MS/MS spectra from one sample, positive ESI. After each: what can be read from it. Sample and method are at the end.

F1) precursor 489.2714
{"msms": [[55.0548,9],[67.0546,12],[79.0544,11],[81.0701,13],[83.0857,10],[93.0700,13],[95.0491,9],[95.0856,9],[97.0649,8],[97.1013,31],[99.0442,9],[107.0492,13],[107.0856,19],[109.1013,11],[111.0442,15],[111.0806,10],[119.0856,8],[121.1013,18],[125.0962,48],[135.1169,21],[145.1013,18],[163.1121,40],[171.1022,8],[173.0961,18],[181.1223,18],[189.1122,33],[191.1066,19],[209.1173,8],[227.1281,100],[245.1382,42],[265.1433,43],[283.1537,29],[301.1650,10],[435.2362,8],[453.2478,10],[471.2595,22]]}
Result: The ion is C24H41O10+. Confidence 0.98. Retention 235 s.
Peaks: 471.2595: C24H39O9+ (loss of H2O); 453.2478: C24H37O8+ (loss of 2 H2O); 435.2362: C24H35O7+ (loss of 3 H2O); 301.1650: C15H25O6+; 283.1537: C15H23O5+; 265.1433: C15H21O4+; 245.1382: C12H21O5+; 227.1281: C12H19O4+; 209.1173: C12H17O3+; 191.1066: C12H15O2+; 189.1122: C9H17O4+; 181.1223: C11H17O2+; 173.0961: C12H13O+; 171.1022: C9H15O3+; 163.1121: C11H15O+; 145.1013: C11H13+; 135.1169: C10H15+; 119.0856: C9H11+; 111.0806: C7H11O+; 111.0442: C6H7O2+; 109.1013: C8H13+; 107.0856: C8H11+; 107.0492: C7H7O+; 99.0442: C5H7O2+; 97.1013: C7H13+; 97.0649: C6H9O+; 95.0856: C7H11+; 95.0491: C6H7O+; 93.0700: C7H9+; 83.0857: C6H11+; 81.0701: C6H9+; 79.0544: C6H7+; 67.0546: C5H7+; 55.0548: C4H7+

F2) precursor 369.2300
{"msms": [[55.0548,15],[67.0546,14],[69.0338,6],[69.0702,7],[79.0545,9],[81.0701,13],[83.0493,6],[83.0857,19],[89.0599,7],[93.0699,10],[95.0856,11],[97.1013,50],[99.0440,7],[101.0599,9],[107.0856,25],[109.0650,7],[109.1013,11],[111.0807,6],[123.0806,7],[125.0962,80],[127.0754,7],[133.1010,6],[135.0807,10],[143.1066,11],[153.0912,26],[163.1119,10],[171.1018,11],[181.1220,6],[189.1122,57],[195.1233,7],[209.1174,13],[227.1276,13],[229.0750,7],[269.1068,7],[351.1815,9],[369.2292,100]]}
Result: The ion is C20H33O6+. Confidence 0.98. Retention 227 s.
Peaks: 369.2292: precursor; 227.1276: C12H19O4+; 209.1174: C12H17O3+; 195.1233: C8H19O5+; 189.1122: C9H17O4+; 181.1220: C11H17O2+; 171.1018: C9H15O3+; 163.1119: C11H15O+; 153.0912: C9H13O2+; 143.1066: C8H15O2+; 127.0754: C7H11O2+; 111.0807: C7H11O+; 109.1013: C8H13+; 109.0650: C7H9O+; 107.0856: C8H11+; 101.0599: C5H9O2+; 99.0440: C5H7O2+; 97.1013: C7H13+; 95.0856: C7H11+; 93.0699: C7H9+; 89.0599: C4H9O2+; 83.0857: C6H11+; 83.0493: C5H7O+; 81.0701: C6H9+; 79.0545: C6H7+; 69.0702: C5H9+; 69.0338: C4H5O+; 67.0546: C5H7+; 55.0548: C4H7+

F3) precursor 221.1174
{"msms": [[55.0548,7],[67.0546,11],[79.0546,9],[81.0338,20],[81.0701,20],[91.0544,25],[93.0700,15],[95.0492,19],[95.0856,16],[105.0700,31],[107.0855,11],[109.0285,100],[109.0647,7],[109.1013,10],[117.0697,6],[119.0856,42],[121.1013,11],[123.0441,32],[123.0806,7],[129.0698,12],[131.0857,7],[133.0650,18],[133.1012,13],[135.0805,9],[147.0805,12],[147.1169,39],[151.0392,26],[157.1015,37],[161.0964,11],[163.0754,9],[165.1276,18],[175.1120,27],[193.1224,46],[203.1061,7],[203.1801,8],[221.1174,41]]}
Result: The ion is C13H17O3+. Confidence 1.00. Retention 235 s.
Peaks: 221.1174: precursor; 203.1061: C13H15O2+ (loss of H2O); 193.1224: C12H17O2+ (loss of CO); 175.1120: C12H15O+ (loss of CH2O2); 165.1276: C11H17O+ (loss of C2O2); 163.0754: C10H11O2+ (loss of C3H6O); 161.0964: C11H13O+ (loss of C2H4O2); 157.1015: C12H13+ (loss of CH2O2 + H2O); 151.0392: C8H7O3+ (loss of C5H10); 147.1169: C11H15+ (loss of C2H2O3); 147.0805: C10H11O+ (loss of C3H6O2); 133.0650: C9H9O+ (loss of C4H8O2); 131.0857: C10H11+ (loss of C3H6O3); 129.0698: C10H9+ (loss of C3H8O3); 123.0441: C7H7O2+ (loss of C6H10O); 119.0856: C9H11+; 117.0697: C9H9+; 109.1013: C8H13+; 109.0647: C7H9O+; 109.0285: C6H5O2+; 107.0855: C8H11+; 105.0700: C8H9+; 95.0856: C7H11+; 95.0492: C6H7O+; 93.0700: C7H9+; 91.0544: C7H7+; 81.0701: C6H9+; 81.0338: C5H5O+; 79.0546: C6H7+; 67.0546: C5H7+; 55.0548: C4H7+

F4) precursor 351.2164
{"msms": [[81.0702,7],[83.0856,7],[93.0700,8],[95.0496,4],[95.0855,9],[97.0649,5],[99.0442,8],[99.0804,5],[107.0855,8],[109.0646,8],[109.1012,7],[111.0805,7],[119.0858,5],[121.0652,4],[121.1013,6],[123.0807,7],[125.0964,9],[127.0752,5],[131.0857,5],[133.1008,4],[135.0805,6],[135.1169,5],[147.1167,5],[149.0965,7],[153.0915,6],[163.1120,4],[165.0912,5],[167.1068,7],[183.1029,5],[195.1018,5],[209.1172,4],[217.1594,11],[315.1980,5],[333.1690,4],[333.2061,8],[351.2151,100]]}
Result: Ion C20H31O5+, likely [M+H]+ of C20H30O5; structure open. Confidence 0.84. Retention 231 s.
Ranked candidates for C20H30O5 [M+H]+: Chalcolactone, CC1CC(C)C(O)C(C)C(=O)CC(=O)OC(C)C(C)C=CC=CC1=O 16%; not listed 84%
Peaks: 351.2151: precursor; 333.2061: C20H29O4+ (loss of H2O); 217.1594: C15H21O+; 209.1172: C12H17O3+; 195.1018: C11H15O3+; 167.1068: C10H15O2+; 165.0912: C10H13O2+; 163.1120: C11H15O+; 153.0915: C9H13O2+; 149.0965: C10H13O+; 147.1167: C11H15+; 135.1169: C10H15+; 131.0857: C10H11+; 127.0752: C7H11O2+; 121.0652: C8H9O+; 119.0858: C9H11+; 111.0805: C7H11O+; 109.1012: C8H13+; 109.0646: C7H9O+; 107.0855: C8H11+; 99.0804: C6H11O+; 99.0442: C5H7O2+; 97.0649: C6H9O+; 95.0855: C7H11+; 95.0496: C6H7O+; 93.0700: C7H9+; 83.0856: C6H11+; 81.0702: C6H9+

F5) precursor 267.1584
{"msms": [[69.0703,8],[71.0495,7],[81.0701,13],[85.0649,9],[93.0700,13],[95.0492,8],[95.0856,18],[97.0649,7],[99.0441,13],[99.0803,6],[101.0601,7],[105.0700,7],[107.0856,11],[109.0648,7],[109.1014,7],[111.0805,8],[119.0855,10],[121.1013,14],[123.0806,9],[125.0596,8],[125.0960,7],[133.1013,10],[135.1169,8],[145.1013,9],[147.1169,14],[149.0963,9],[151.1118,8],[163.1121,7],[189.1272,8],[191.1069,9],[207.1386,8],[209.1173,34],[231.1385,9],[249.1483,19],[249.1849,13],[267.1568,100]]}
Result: No confident match or formula. Retention 229 s.

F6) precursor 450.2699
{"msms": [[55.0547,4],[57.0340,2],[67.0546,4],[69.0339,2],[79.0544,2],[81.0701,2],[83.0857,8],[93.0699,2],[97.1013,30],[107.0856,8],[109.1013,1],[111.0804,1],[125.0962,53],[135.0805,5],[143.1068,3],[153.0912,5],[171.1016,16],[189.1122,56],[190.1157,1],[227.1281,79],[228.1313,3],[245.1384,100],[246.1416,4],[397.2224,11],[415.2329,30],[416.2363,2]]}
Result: Ion formula probably C21H40NO9+. Retention 237 s.
Peaks: 415.2329: C21H35O8+ (loss of H2O + NH3); 397.2224: C21H33O7+ (loss of 2 H2O + NH3); 245.1384: C12H21O5+; 227.1281: C12H19O4+; 189.1122: C9H17O4+; 171.1016: C9H15O3+; 153.0912: C9H13O2+; 107.0856: C8H11+; 97.1013: C7H13+; 83.0857: C6H11+; 55.0547: C4H7+

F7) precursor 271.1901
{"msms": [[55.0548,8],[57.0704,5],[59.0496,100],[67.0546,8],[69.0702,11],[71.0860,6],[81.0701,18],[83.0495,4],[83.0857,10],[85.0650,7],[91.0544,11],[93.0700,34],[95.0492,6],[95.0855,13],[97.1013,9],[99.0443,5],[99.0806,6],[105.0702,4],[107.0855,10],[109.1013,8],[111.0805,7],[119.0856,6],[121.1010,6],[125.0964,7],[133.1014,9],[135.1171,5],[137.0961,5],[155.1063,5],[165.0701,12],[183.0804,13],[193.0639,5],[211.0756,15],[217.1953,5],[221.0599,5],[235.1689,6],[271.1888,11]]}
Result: The ion is C15H27O4+. Confidence 0.99. Retention 236 s.
Peaks: 271.1888: precursor; 235.1689: C15H23O2+ (loss of 2 H2O); 155.1063: C9H15O2+; 137.0961: C9H13O+; 135.1171: C10H15+; 119.0856: C9H11+; 111.0805: C7H11O+; 109.1013: C8H13+; 107.0855: C8H11+; 105.0702: C8H9+; 99.0806: C6H11O+; 99.0443: C5H7O2+; 97.1013: C7H13+; 95.0855: C7H11+; 95.0492: C6H7O+; 93.0700: C7H9+; 91.0544: C7H7+; 85.0650: C5H9O+; 83.0857: C6H11+; 83.0495: C5H7O+; 81.0701: C6H9+; 71.0860: C5H11+; 69.0702: C5H9+; 67.0546: C5H7+; 59.0496: C3H7O+; 57.0704: C4H9+; 55.0548: C4H7+

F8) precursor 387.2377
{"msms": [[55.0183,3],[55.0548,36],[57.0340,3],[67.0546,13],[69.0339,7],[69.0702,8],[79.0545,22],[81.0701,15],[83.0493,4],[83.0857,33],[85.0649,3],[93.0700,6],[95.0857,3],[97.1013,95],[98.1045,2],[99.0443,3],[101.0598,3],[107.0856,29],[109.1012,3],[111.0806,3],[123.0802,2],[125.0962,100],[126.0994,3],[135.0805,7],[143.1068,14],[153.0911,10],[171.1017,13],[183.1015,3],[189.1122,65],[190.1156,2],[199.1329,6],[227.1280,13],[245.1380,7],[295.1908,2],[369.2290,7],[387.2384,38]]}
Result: The ion is C20H35O7+. Confidence 1.00. Retention 226 s.
Peaks: 387.2384: precursor; 369.2290: C20H33O6+ (loss of H2O); 245.1380: C12H21O5+; 227.1280: C12H19O4+; 199.1329: C11H19O3+; 189.1122: C9H17O4+; 171.1017: C9H15O3+; 153.0911: C9H13O2+; 143.1068: C8H15O2+; 107.0856: C8H11+; 97.1013: C7H13+; 93.0700: C7H9+; 83.0857: C6H11+; 81.0701: C6H9+; 79.0545: C6H7+; 69.0702: C5H9+; 69.0339: C4H5O+; 67.0546: C5H7+; 55.0548: C4H7+

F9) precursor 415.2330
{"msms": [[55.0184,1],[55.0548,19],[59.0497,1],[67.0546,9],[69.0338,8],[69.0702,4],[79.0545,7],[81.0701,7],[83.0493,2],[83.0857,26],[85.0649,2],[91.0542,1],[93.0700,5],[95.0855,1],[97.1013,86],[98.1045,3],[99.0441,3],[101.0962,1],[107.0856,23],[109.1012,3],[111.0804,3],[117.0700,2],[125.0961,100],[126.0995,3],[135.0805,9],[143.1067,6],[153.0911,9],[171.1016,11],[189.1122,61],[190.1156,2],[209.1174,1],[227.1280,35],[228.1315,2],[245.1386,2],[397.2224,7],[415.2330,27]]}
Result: The ion is C21H35O8+. Confidence 0.94. Retention 235 s.
Peaks: 415.2330: precursor; 397.2224: C21H33O7+ (loss of H2O); 227.1280: C12H19O4+; 189.1122: C9H17O4+; 171.1016: C9H15O3+; 153.0911: C9H13O2+; 143.1067: C8H15O2+; 107.0856: C8H11+; 97.1013: C7H13+; 93.0700: C7H9+; 83.0857: C6H11+; 81.0701: C6H9+; 79.0545: C6H7+; 69.0702: C5H9+; 69.0338: C4H5O+; 67.0546: C5H7+; 55.0548: C4H7+

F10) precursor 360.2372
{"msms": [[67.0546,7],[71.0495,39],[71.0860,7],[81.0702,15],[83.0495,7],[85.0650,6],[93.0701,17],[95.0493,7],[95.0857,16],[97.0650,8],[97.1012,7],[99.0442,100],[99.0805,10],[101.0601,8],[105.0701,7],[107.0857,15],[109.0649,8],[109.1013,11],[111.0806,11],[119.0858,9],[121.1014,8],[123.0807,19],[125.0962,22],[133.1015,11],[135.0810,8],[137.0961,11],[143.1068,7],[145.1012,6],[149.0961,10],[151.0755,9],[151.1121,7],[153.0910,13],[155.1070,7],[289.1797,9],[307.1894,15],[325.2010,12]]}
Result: Ion C18H34NO6+, likely [M+NH4]+ of C18H30O6; structure open. Confidence 0.99. Retention 231 s.
Peaks: 325.2010: C18H29O5+ (loss of H2O + NH3); 307.1894: C18H27O4+ (loss of 2 H2O + NH3); 289.1797: C18H25O3+ (loss of H9NO3); 155.1070: C9H15O2+; 153.0910: C9H13O2+; 151.1121: C10H15O+; 151.0755: C9H11O2+; 149.0961: C10H13O+; 145.1012: C11H13+; 143.1068: C8H15O2+; 137.0961: C9H13O+; 119.0858: C9H11+; 111.0806: C7H11O+; 109.1013: C8H13+; 109.0649: C7H9O+; 107.0857: C8H11+; 105.0701: C8H9+; 101.0601: C5H9O2+; 99.0805: C6H11O+; 99.0442: C5H7O2+; 97.1012: C7H13+; 97.0650: C6H9O+; 95.0857: C7H11+; 95.0493: C6H7O+; 93.0701: C7H9+; 85.0650: C5H9O+; 83.0495: C5H7O+; 81.0702: C6H9+; 71.0860: C5H11+; 71.0495: C4H7O+; 67.0546: C5H7+

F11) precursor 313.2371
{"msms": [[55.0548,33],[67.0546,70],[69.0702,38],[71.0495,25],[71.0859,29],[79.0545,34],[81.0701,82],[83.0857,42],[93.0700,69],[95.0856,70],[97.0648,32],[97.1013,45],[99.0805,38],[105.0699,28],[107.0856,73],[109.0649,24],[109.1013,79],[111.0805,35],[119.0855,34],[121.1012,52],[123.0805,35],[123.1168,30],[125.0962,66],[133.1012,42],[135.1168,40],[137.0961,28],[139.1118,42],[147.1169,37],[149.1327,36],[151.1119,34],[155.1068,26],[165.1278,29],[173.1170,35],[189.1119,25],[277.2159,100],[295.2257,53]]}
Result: The ion is C18H33O4+. Confidence 1.00. Retention 226 s.
Peaks: 295.2257: C18H31O3+ (loss of H2O); 277.2159: C18H29O2+ (loss of 2 H2O); 189.1119: C9H17O4+; 173.1170: C9H17O3+; 165.1278: C11H17O+; 155.1068: C9H15O2+; 151.1119: C10H15O+; 149.1327: C11H17+; 147.1169: C11H15+; 139.1118: C9H15O+; 137.0961: C9H13O+; 135.1168: C10H15+; 123.1168: C9H15+; 119.0855: C9H11+; 111.0805: C7H11O+; 109.1013: C8H13+; 109.0649: C7H9O+; 107.0856: C8H11+; 105.0699: C8H9+; 99.0805: C6H11O+; 97.1013: C7H13+; 97.0648: C6H9O+; 95.0856: C7H11+; 93.0700: C7H9+; 83.0857: C6H11+; 81.0701: C6H9+; 79.0545: C6H7+; 71.0859: C5H11+; 71.0495: C4H7O+; 69.0702: C5H9+; 67.0546: C5H7+; 55.0548: C4H7+

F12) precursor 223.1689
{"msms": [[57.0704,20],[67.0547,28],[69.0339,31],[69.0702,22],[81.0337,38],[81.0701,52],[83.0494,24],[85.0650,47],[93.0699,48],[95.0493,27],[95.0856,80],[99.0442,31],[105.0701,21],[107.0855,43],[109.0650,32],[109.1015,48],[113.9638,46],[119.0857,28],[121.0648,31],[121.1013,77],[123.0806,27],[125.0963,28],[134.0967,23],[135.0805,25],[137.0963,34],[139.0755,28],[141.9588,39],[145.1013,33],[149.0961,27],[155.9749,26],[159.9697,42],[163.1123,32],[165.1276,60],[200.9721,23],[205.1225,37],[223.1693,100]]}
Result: Ion C14H23O2+, likely [M+H]+ of C14H22O2; structure open. Confidence 0.97. Retention 222 s.
Peaks: 223.1693: precursor; 165.1276: C11H17O+ (loss of C3H6O); 163.1123: C11H15O+ (loss of C3H8O); 149.0961: C10H13O+ (loss of C4H10O); 145.1013: C11H13+ (loss of C3H10O2); 139.0755: C8H11O2+ (loss of C6H12); 137.0963: C9H13O+ (loss of C5H10O); 121.0648: C8H9O+; 119.0857: C9H11+; 109.1015: C8H13+; 109.0650: C7H9O+; 107.0855: C8H11+; 105.0701: C8H9+; 99.0442: C5H7O2+; 95.0856: C7H11+; 95.0493: C6H7O+; 93.0699: C7H9+; 85.0650: C5H9O+; 83.0494: C5H7O+; 81.0701: C6H9+; 81.0337: C5H5O+; 69.0702: C5H9+; 69.0339: C4H5O+; 67.0547: C5H7+; 57.0704: C4H9+

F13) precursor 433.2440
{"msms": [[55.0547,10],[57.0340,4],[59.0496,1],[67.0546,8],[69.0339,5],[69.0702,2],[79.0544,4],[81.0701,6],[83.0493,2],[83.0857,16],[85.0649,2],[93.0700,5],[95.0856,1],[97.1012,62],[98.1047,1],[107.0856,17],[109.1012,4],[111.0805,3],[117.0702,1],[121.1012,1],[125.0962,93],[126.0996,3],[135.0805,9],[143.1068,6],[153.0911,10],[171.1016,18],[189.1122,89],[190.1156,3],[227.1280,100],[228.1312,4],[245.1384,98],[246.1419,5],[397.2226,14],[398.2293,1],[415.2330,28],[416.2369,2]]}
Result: Ion formula probably C21H37O9+. Retention 237 s.
Peaks: 415.2330: C21H35O8+ (loss of H2O); 397.2226: C21H33O7+ (loss of 2 H2O); 245.1384: C12H21O5+; 227.1280: C12H19O4+; 189.1122: C9H17O4+; 171.1016: C9H15O3+; 153.0911: C9H13O2+; 143.1068: C8H15O2+; 107.0856: C8H11+; 97.1012: C7H13+; 93.0700: C7H9+; 83.0857: C6H11+; 81.0701: C6H9+; 79.0544: C6H7+; 69.0339: C4H5O+; 67.0546: C5H7+; 57.0340: C3H5O+; 55.0547: C4H7+

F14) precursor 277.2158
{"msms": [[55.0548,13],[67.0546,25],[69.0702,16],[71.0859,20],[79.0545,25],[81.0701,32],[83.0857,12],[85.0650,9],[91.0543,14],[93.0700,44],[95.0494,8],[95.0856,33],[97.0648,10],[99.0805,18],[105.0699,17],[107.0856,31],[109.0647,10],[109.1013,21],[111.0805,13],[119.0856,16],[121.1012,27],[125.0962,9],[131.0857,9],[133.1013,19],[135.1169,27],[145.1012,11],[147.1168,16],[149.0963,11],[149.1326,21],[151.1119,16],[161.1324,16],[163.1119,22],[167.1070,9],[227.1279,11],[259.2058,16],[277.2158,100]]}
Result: The ion is C18H29O2+. Confidence 1.00. Retention 225 s.
Peaks: 277.2158: precursor; 259.2058: C18H27O+ (loss of H2O); 167.1070: C10H15O2+; 163.1119: C11H15O+; 161.1324: C12H17+; 151.1119: C10H15O+; 149.1326: C11H17+; 149.0963: C10H13O+; 147.1168: C11H15+; 145.1012: C11H13+; 135.1169: C10H15+; 131.0857: C10H11+; 119.0856: C9H11+; 111.0805: C7H11O+; 109.1013: C8H13+; 109.0647: C7H9O+; 107.0856: C8H11+; 105.0699: C8H9+; 99.0805: C6H11O+; 97.0648: C6H9O+; 95.0856: C7H11+; 95.0494: C6H7O+; 93.0700: C7H9+; 91.0543: C7H7+; 85.0650: C5H9O+; 83.0857: C6H11+; 81.0701: C6H9+; 79.0545: C6H7+; 71.0859: C5H11+; 69.0702: C5H9+; 67.0546: C5H7+; 55.0548: C4H7+

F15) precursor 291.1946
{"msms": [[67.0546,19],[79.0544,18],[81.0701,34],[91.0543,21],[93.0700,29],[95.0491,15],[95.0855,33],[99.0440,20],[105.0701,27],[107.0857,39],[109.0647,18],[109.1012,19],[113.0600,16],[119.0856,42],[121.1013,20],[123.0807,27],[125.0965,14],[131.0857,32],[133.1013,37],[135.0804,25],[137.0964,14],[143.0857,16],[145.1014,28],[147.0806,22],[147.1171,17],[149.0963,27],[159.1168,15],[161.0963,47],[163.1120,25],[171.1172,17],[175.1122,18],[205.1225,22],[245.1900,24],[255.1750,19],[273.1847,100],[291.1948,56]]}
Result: The ion is C18H27O3+. Confidence 1.00. Retention 234 s.
Peaks: 291.1948: precursor; 273.1847: C18H25O2+ (loss of H2O); 255.1750: C18H23O+ (loss of 2 H2O); 245.1900: C17H25O+ (loss of CH2O2); 205.1225: C13H17O2+ (loss of C5H10O); 175.1122: C12H15O+; 171.1172: C13H15+; 163.1120: C11H15O+; 161.0963: C11H13O+; 159.1168: C12H15+; 149.0963: C10H13O+; 147.1171: C11H15+; 147.0806: C10H11O+; 145.1014: C11H13+; 143.0857: C11H11+; 137.0964: C9H13O+; 131.0857: C10H11+; 119.0856: C9H11+; 113.0600: C6H9O2+; 109.1012: C8H13+; 109.0647: C7H9O+; 107.0857: C8H11+; 105.0701: C8H9+; 99.0440: C5H7O2+; 95.0855: C7H11+; 95.0491: C6H7O+; 93.0700: C7H9+; 91.0543: C7H7+; 81.0701: C6H9+; 79.0544: C6H7+; 67.0546: C5H7+

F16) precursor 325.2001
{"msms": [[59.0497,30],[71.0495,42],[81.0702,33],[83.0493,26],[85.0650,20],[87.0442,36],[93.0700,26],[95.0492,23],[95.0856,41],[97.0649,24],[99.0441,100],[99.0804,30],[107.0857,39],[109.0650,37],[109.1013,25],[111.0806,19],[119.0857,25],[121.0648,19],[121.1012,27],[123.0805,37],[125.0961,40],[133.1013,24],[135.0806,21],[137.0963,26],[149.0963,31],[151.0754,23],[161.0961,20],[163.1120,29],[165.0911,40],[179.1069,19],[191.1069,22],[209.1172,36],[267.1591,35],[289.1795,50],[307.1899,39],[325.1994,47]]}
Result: The ion is C18H29O5+. Confidence 1.00. Retention 230 s.
Peaks: 325.1994: precursor; 307.1899: C18H27O4+ (loss of H2O); 289.1795: C18H25O3+ (loss of 2 H2O); 267.1591: C15H23O4+ (loss of C3H6O); 209.1172: C12H17O3+; 191.1069: C12H15O2+; 179.1069: C11H15O2+; 165.0911: C10H13O2+; 163.1120: C11H15O+; 161.0961: C11H13O+; 151.0754: C9H11O2+; 149.0963: C10H13O+; 137.0963: C9H13O+; 121.0648: C8H9O+; 119.0857: C9H11+; 111.0806: C7H11O+; 109.1013: C8H13+; 109.0650: C7H9O+; 107.0857: C8H11+; 99.0804: C6H11O+; 99.0441: C5H7O2+; 97.0649: C6H9O+; 95.0856: C7H11+; 95.0492: C6H7O+; 93.0700: C7H9+; 87.0442: C4H7O2+; 85.0650: C5H9O+; 83.0493: C5H7O+; 81.0702: C6H9+; 71.0495: C4H7O+; 59.0497: C3H7O+

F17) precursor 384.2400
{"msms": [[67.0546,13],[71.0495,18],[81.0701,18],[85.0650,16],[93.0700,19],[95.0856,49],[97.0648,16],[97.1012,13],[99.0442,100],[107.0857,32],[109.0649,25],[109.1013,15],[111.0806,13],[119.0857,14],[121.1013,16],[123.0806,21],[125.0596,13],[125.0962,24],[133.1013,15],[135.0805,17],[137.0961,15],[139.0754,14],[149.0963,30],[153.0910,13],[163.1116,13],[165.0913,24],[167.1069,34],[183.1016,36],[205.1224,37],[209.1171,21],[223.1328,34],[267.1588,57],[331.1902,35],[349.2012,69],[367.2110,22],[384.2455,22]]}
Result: Ion C20H34NO6+, likely [M+NH4]+ of C20H30O6; structure open. Confidence 0.93. Retention 235 s.
Peaks: 367.2110: C20H31O6+ (loss of NH3); 349.2012: C20H29O5+ (loss of H2O + NH3); 331.1902: C20H27O4+ (loss of 2 H2O + NH3); 267.1588: C15H23O4+; 223.1328: C13H19O3+; 209.1171: C12H17O3+; 205.1224: C13H17O2+; 183.1016: C10H15O3+; 167.1069: C10H15O2+; 165.0913: C10H13O2+; 163.1116: C11H15O+; 153.0910: C9H13O2+; 149.0963: C10H13O+; 139.0754: C8H11O2+; 137.0961: C9H13O+; 125.0596: C7H9O2+; 119.0857: C9H11+; 111.0806: C7H11O+; 109.1013: C8H13+; 109.0649: C7H9O+; 107.0857: C8H11+; 99.0442: C5H7O2+; 97.1012: C7H13+; 97.0648: C6H9O+; 95.0856: C7H11+; 93.0700: C7H9+; 85.0650: C5H9O+; 81.0701: C6H9+; 71.0495: C4H7O+; 67.0546: C5H7+

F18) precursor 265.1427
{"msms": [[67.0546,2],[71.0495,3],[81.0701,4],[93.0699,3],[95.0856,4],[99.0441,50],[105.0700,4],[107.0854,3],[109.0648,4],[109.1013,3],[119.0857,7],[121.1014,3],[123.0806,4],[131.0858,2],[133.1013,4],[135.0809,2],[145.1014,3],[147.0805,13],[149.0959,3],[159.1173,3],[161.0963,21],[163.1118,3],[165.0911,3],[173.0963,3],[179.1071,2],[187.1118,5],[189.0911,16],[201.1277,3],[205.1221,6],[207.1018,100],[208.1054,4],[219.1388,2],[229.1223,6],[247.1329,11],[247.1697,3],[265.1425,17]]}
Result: The ion is C15H21O4+. Confidence 1.00. Retention 234 s.
Peaks: 265.1425: precursor; 247.1329: C15H19O3+ (loss of H2O); 229.1223: C15H17O2+ (loss of 2 H2O); 207.1018: C12H15O3+ (loss of C3H6O); 205.1221: C13H17O2+ (loss of C2H4O2); 189.0911: C12H13O2+ (loss of C3H8O2); 187.1118: C13H15O+ (loss of C2H6O3); 161.0963: C11H13O+; 147.0805: C10H11O+; 119.0857: C9H11+; 109.0648: C7H9O+; 99.0441: C5H7O2+; 95.0856: C7H11+; 81.0701: C6H9+

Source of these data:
Species: Homo sapiens
MS platform: Q Exactive
Sample: material: nasal cavity; extract: ethanol-water (9:1); method: C18 positive ESI, Q Exactive; clinical group: healthy
Title: Amerindians UrbanizationGradient
MassIVE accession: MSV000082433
